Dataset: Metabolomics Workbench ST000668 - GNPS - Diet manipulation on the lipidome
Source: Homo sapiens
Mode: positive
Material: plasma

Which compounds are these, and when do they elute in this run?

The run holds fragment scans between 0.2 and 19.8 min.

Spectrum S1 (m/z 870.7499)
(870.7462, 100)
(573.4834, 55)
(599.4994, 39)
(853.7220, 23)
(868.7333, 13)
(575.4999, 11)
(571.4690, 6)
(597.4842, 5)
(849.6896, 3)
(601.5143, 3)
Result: Peaks explained: 853.7220 C55H97O6+, 599.4994 C39H67O4+, 597.4842 C39H65O4+, 575.4999 C37H67O4+, 573.4834 C37H65O4+, 571.4690 C37H63O4+. Precursor ion composition C55H100NO6+; no structure assigned. Eluted at 10.00 min.

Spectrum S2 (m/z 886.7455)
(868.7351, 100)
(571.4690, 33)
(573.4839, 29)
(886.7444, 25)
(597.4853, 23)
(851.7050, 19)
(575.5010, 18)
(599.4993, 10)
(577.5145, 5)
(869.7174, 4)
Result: The ion is C55H100NO7+. Likely class: Glycerolipids. (p = 0.99). Eluted at 9.83 min.

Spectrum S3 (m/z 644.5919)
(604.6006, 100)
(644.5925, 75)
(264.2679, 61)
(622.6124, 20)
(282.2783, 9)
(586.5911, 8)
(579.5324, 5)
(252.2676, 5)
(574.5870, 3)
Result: Peaks explained: 282.2783 C18H36NO+, 264.2679 C18H34N+, 252.2676 C17H34N+. C40H79NNaO3+; most likely C40H79NO3 as [M+Na]+. No structure assigned. Likely class: Sphingolipids. (p = 0.97). Eluted at 8.48 min.

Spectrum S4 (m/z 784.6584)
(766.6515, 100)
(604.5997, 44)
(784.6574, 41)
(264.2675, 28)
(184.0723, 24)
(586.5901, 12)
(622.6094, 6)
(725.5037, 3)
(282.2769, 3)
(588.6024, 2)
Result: Main product ions: 766.6515 C46H88NO7+, 604.5997 C40H78NO2+, 264.2675 C18H34N+. C46H90NO8+; most likely C46H89NO8 as [M+H]+. No structure assigned. Likely class: Sphingolipids. (p = 1.00). Eluted at 7.90 min.

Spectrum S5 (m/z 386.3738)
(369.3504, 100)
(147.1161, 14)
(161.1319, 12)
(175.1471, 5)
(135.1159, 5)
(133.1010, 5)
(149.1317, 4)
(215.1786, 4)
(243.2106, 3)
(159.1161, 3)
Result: Fragment formulas: 369.3504 C27H45+, 175.1471 C13H19+, 161.1319 C12H17+, 147.1161 C11H15+. The ion is C27H48N+. Likely class: Steroids and steroid derivatives. (p = 1.00). Eluted at 10.85 min.

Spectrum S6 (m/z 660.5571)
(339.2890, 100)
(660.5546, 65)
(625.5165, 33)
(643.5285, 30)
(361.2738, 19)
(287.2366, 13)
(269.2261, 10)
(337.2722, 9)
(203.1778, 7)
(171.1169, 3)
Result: Main product ions: 625.5165 C41H69O4+, 339.2890 C21H39O3+. Fragments are those of a diacylglycerol. Mass fits DG 18:1_20:4, C41H70O5, as [M+NH4]+. Eluted at 7.68 min.

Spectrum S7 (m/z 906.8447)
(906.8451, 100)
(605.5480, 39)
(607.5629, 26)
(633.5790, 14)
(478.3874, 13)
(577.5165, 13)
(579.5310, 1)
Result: Peaks explained: 607.5629 C39H75O4+, 605.5480 C39H73O4+. The ion is C57H112NO6+. Likely class: Glycerolipids. (p = 1.00). Eluted at 11.13 min.

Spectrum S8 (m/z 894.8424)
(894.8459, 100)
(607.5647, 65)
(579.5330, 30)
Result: Assigned ions: 607.5647 C39H75O4+, 579.5330 C37H71O4+. C56H112NO6+; most likely C56H108O6 as [M+NH4]+. No structure assigned. Likely class: Glycerolipids. (p = 0.99). Eluted at 11.22 min.

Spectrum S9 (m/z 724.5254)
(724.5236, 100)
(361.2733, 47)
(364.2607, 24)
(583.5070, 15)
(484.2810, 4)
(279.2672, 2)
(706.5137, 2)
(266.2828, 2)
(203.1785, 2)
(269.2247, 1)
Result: Main product ions: 583.5070 C39H67O3+, 484.2810 C25H43NO6P+, 361.2733 C23H37O3+. The ion is C41H75NO7P+. Likely class: Glycerophospholipids. (p = 1.00). Eluted at 6.74 min.

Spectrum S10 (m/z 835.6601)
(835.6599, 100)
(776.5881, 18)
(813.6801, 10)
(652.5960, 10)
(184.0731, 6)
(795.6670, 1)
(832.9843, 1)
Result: Lipid SM 42:2;O2 (C47H93N2O6P, [M+Na]+); chains and positions are not fixed. (p = 0.92). Eluted at 7.93 min.

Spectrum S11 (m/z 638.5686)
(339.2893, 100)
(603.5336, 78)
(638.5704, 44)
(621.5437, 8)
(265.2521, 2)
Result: Peaks explained: 621.5437 C39H73O5+, 603.5336 C39H71O4+, 339.2893 C21H39O3+. C39H76NO5+; most likely C39H72O5 as [M+NH4]+. No structure assigned. Likely class: Glycerolipids. (p = 1.00). Eluted at 8.06 min.

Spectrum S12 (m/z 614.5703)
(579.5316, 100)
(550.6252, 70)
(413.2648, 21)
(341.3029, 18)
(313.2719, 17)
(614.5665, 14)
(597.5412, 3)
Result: Peaks explained: 579.5316 C37H71O4+, 341.3029 C21H41O3+. Best ion formula, uncertain: C37H76NO5+. Eluted at 8.44 min.

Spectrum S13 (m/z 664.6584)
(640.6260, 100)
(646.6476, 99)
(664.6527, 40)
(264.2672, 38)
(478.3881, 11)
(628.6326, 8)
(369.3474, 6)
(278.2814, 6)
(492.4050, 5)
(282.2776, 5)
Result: Fragments: 646.6476 C43H84NO2+, 282.2776 C18H36NO+, 264.2672 C18H34N+. Lipid: Cer 18:1;O2/25:0 (C43H85NO3, [M+H]+). Eluted at 9.18 min.

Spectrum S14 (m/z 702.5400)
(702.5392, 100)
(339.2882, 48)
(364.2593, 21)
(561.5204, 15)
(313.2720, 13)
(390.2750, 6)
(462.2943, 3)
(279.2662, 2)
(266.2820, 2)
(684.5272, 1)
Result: Assigned ions: 364.2593 C18H39NO4P+, 339.2882 C21H39O3+. The ion is C39H77NO7P+. Likely class: Glycerophospholipids. (p = 1.00). Eluted at 7.25 min.

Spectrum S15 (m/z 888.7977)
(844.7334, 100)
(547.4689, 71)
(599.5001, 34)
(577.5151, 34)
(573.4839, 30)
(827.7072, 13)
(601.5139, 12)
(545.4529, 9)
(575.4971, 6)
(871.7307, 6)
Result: Fragment formulas: 844.7334 C53H98NO6+, 577.5151 C37H69O4+, 547.4689 C35H63O4+. The ion is C56H106NO6+. Likely class: Glycerolipids. (p = 0.98). Eluted at 9.95 min.

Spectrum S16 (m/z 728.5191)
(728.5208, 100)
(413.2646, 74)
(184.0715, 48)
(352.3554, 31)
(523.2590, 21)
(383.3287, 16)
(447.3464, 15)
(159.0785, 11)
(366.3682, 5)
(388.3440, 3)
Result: Assigned ions: 413.2646 C19H42O7P+, 383.3287 C27H43O+, 352.3554 C23H46NO+. Fragments are those of a phosphatidylcholine. Mass fits PC 32:3, C40H74NO8P, as [M+H]+. Eluted at 5.41 min.

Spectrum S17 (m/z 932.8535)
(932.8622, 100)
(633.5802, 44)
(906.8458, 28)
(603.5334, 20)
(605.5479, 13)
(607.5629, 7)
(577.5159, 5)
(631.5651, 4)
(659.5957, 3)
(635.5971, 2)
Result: Fragment formulas: 906.8458 C57H112NO6+, 633.5802 C41H77O4+, 605.5479 C39H73O4+, 603.5334 C39H71O4+. The ion is C59H114NO6+. Likely class: Glycerolipids. (p = 0.97). Eluted at 11.14 min.

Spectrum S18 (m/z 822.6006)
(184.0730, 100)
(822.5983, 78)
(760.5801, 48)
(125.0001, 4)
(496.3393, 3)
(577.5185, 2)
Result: The ion is C47H85NO8P+. Likely class: Glycerophospholipids. (p = 0.96). Eluted at 6.86 min.

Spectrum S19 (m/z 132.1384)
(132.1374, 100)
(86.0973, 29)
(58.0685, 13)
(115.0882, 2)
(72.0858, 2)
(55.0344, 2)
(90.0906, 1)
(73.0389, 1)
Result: C7H18NO+; most likely C7H17NO as [M+H]+. No structure assigned. Likely class: Organonitrogen compounds. (p = 0.90). Eluted at 9.77 min.

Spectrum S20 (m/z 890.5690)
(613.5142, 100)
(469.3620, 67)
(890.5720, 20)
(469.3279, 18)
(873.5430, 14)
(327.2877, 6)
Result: Fragments: 873.5430 C46H82O13P+, 469.3620 C24H54O6P+, 327.2877 C20H39O3+. phosphatidylinositol; PI 37:4; C46H81O13P; [M+NH4]+. Eluted at 5.58 min.

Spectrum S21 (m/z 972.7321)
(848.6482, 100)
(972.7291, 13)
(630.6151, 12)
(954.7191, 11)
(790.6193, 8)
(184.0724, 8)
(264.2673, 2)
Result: Fragment formulas: 848.6482 C46H90NO12+, 630.6151 C42H80NO2+. Lipid Hex2Cer 42:2;O2 (C54H101NO13, [M+H]+); chains and positions are not fixed. (p = 0.92). Eluted at 7.71 min.
